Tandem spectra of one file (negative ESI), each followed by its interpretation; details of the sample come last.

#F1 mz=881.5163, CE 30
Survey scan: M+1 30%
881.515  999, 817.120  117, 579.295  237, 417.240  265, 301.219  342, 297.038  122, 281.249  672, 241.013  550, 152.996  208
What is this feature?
Level 3: PI 18:1_20:5 | C47H79O13P | [M-H]-. Chain lengths come from the fragments; sn-positions and double-bond positions are open. Observed at 440 s.
Peak formulas, by exact mass: 881.515 C47H78O13P- precursor; 579.295 C27H48O11P-; 297.038 C9H14O9P-; 281.249 C18H33O2-; 152.996 C3H6O5P-

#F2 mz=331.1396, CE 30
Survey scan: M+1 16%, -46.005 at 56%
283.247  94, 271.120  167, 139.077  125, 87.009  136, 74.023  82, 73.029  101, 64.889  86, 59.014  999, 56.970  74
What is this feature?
Composition C15H23O8-; not identified further. Observed at 440 s.
Peak formulas, by exact mass: 271.120 C13H19O6- (loss of C2H4O2); 139.077 C8H11O2-; 87.009 C3H3O3-; 73.029 C3H5O2-; 59.014 C2H3O2-

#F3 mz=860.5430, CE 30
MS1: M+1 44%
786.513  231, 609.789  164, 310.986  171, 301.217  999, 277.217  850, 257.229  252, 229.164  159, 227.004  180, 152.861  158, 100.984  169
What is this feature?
Level 3: PC 18:3_20:5 | C46H76NO8P | [M+CH3COO]-. Observed at 441 s.
Peak formulas, by exact mass: 301.217 C20H29O2-; 277.217 C18H29O2-

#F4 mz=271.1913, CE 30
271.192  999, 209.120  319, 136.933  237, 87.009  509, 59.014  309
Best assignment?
Composition C15H27O4-; not identified further. Observed at 441 s.
Peak formulas, by exact mass: 271.192 C15H27O4- precursor; 87.009 C3H3O3-; 59.014 C2H3O2-

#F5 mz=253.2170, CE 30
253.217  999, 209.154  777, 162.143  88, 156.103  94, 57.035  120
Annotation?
Composition C16H29O2-; not identified further. Possibly formed in the source. Observed at 441 s.
Peak formulas, by exact mass: 253.217 C16H29O2- precursor; 209.154 C13H21O2- (loss of C3H8); 57.035 C3H5O-

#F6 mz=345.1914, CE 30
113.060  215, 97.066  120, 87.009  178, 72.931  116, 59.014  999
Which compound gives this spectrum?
Composition C17H29O7-; not identified further. Observed at 441 s.
Peak formulas, by exact mass: 113.060 C6H9O2-; 97.066 C6H9O-; 87.009 C3H3O3-; 59.014 C2H3O2-

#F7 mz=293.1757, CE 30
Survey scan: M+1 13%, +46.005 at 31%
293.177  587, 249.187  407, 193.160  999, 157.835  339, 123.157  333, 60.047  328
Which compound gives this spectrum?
Composition C17H25O4-; not identified further. Observed at 441 s.
Peak formulas, by exact mass: 293.177 C17H25O4- precursor; 249.187 C16H25O2- (loss of CO2); 193.160 C13H21O-

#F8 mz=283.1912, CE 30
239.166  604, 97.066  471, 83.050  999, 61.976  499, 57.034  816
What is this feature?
Composition C16H27O4-; not identified further. Observed at 441 s.
Peak formulas, by exact mass: 239.166 C14H23O3- (loss of C2H4O); 97.066 C6H9O-; 83.050 C5H7O-; 57.034 C3H5O-

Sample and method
Acquired on: Thermo Orbitrap ID-X Tribrid
Run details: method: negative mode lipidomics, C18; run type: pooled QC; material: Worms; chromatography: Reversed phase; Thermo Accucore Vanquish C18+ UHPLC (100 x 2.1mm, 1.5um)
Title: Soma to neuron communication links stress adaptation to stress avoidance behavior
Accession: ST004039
